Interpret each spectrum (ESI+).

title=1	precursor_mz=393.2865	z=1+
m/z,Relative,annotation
71.0865,4.1,C5H11+
100.1128,3.8,
149.0235,23.4,C8H5O3+
150.0270,4.5,
376.2594,100.0,C21H34N3O3+
377.2626,26.1,
378.2644,3.0,
ID: Tentative composition C21H37N4O3+. Confidence 0.64. Retention time: 850 s.
Structure candidates for C21H33N3O3 [M+NH4]+, most likely first: 0.25 CC(C)(C)C(=O)Nc1cc(NC(=O)C(C)(C)C)cc(NC(=O)C(C)(C)C)c1 | 0.75 other

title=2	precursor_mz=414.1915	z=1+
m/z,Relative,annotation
73.0294,50.6,C3H5O2+
89.0606,79.2,
145.1016,52.4,C11H13+
185.1329,63.1,C14H17+
211.1123,94.0,C15H15O+
213.1276,85.3,C15H17O+
239.1068,100.0,C16H15O2+
241.1219,41.8,
309.2567,61.0,
318.1483,39.5,C18H22O5+•
336.1598,86.8,C21H22NO3+
364.1567,35.0,C22H22NO4+
375.0461,41.9,
412.3135,46.3,
ID: C23H28NO6+; most likely C23H27NO6 as [M+H]+. No structure assigned. Confidence 0.92. Retention time: 848 s.

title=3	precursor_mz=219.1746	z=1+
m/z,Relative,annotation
57.0710,3.5,C4H9+
95.0865,1.4,C7H11+
101.0605,1.7,
119.0859,1.6,C9H11+
121.0289,2.8,
133.1017,1.5,C10H13+
147.1167,1.3,C11H15+
159.1170,5.1,C12H15+
163.1118,1.8,C11H15O+
203.1434,2.9,C14H19O+
203.1795,2.4,
205.1590,17.5,C14H21O+
206.1624,1.7,
219.1745,100.0,C15H23O+ precursor
ID: Ion formula C15H23O+; adduct and structure open. Confidence 1.00. Retention time: 849 s.

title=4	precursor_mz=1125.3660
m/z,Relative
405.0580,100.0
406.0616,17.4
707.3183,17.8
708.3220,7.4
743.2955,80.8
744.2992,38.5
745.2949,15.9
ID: Not annotated. Retention time: 846 s.

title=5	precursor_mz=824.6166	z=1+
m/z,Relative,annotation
67.0552,39.3,C5H7+
69.0710,23.3,C5H9+
71.0866,49.0,C5H11+
81.0707,51.0,C6H9+
83.0863,28.7,C6H11+
85.1022,28.6,C6H13+
93.0708,23.1,C7H9+
95.0863,62.2,C7H11+
109.1018,38.5,C8H13+
121.1018,22.8,C9H13+
135.0807,50.7,C9H11O+
227.0835,56.6,C11H16O3P+
683.5964,100.0,
684.6024,40.3,
ID: Fragments are those of a phosphatidylethanolamine. Mass fits PE 42:4, C47H86NO8P, as [M+H]+. Retention time: 847 s.

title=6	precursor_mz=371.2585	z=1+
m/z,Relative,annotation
73.0293,5.8,C3H5O2+
81.0708,7.1,C6H9+
89.0606,12.4,
95.0862,8.5,C7H11+
109.1016,7.9,C8H13+
121.1017,8.4,C9H13+
133.0863,6.8,
149.1326,6.0,C11H17+
283.2634,5.7,
335.2368,16.5,C24H31O+
353.2475,42.3,C24H33O2+
354.2510,10.8,
355.2628,7.4,
371.2579,100.0,C24H35O3+ precursor
ID: Ion formula C24H35O3+; adduct and structure open. Likely class: Steroids and steroid derivatives. Confidence 1.00. Retention time: 852 s.

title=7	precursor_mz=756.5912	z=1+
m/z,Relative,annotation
67.0552,11.4,C5H7+
69.0709,16.0,C5H9+
71.0865,8.4,C5H11+
81.0708,20.8,C6H9+
83.0864,20.1,C6H11+
95.0863,23.8,C7H11+
97.1019,15.0,C7H13+
109.1017,14.2,C8H13+
121.1016,13.0,C9H13+
135.1173,9.6,C10H15+
292.3000,13.7,C20H38N+
367.3206,100.0,C23H43O3+
368.3238,26.5,
390.2765,16.5,C20H41NO4P+
ID: C43H83NO7P+; most likely C43H82NO7P as [M+H]+. No structure assigned. Likely class: Glycerophospholipids. Confidence 0.98. Retention time: 854 s.

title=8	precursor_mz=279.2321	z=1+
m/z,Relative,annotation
67.0552,28.1,C5H7+
69.0709,6.2,C5H9+
81.0707,43.1,C6H9+
95.0863,41.2,C7H11+
107.0861,6.2,C8H11+
109.1017,19.0,C8H13+
121.1016,6.3,C9H13+
123.1173,10.8,C9H15+
135.1172,6.8,C10H15+
137.1328,9.1,C10H17+
163.1118,13.7,C11H15O+
219.1745,100.0,C15H23O+
220.1778,20.7,
279.2320,12.2,C18H31O2+ precursor
ID: Ion formula C18H31O2+; adduct and structure open. Confidence 1.00. Retention time: 852 s.

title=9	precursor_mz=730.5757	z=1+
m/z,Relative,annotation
67.0552,20.6,C5H7+
69.0709,30.1,C5H9+
71.0866,19.7,C5H11+
81.0708,32.3,C6H9+
83.0864,34.2,C6H11+
95.0863,35.3,C7H11+
97.1020,28.9,C7H13+
109.1017,21.8,C8H13+
121.1017,22.3,C9H13+
135.1172,18.9,C10H15+
339.2896,100.0,C21H39O3+
340.2932,24.6,
367.3207,83.1,C23H43O3+
368.3246,18.7,
ID: Ion formula C41H81NO7P+; adduct and structure open. Likely class: Glycerophospholipids. Confidence 1.00. Retention time: 848 s.

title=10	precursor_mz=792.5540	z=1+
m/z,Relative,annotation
57.0710,46.2,C4H9+
67.0553,46.8,C5H7+
71.0865,60.8,C5H11+
81.0709,61.2,C6H9+
91.0550,39.6,C7H7+
93.0706,42.2,C7H9+
95.0864,70.3,C7H11+
109.1019,33.3,C8H13+
117.0552,67.0,C5H9O3+
135.0809,47.7,C9H11O+
173.0963,61.9,C12H13O+
184.0739,100.0,C5H15NO4P+
651.5351,85.6,
652.5392,33.6,
ID: Ion formula C45H79NO8P+; adduct and structure open. Likely class: Glycerophospholipids. Confidence 0.98. Retention time: 847 s.

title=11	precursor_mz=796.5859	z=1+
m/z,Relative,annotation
57.0710,46.3,C4H9+
67.0553,57.5,C5H7+
71.0866,64.8,C5H11+
81.0708,73.0,C6H9+
83.0863,44.1,C6H11+
85.1021,51.5,C6H13+
91.0550,48.3,C7H7+
93.0707,34.4,C7H9+
95.0863,78.8,C7H11+
97.1019,39.9,C7H13+
109.1017,44.8,C8H13+
655.5677,100.0,C43H75O4+
656.5683,54.2,
657.5817,41.3,C43H77O4+
ID: Level 3: PE 40:4 | C45H82NO8P | [M+H]+. Retention time: 849 s.

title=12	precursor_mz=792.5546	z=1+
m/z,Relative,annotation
57.0710,44.9,C4H9+
67.0552,40.9,C5H7+
71.0866,74.7,C5H11+
79.0552,32.3,C6H7+
81.0708,43.7,C6H9+
85.1020,43.7,C6H13+
91.0549,34.8,C7H7+
93.0708,48.3,C7H9+
95.0863,60.1,C7H11+
109.1016,42.1,C8H13+
131.0861,33.1,C10H11+
184.0737,100.0,C5H15NO4P+
411.3084,70.8,
651.5338,74.9,
ID: Ion formula C45H79NO8P+; adduct and structure open. Likely class: Glycerophospholipids. Confidence 0.99. Retention time: 858 s.

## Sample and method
Species: Fusarium fujikuroi
Instrument: Q Exactive
Medium: low-nitrogen ICI medium (6 mM NH4NO3)
Material: culture extract
Treatment: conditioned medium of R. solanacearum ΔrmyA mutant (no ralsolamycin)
Title: Fusarium
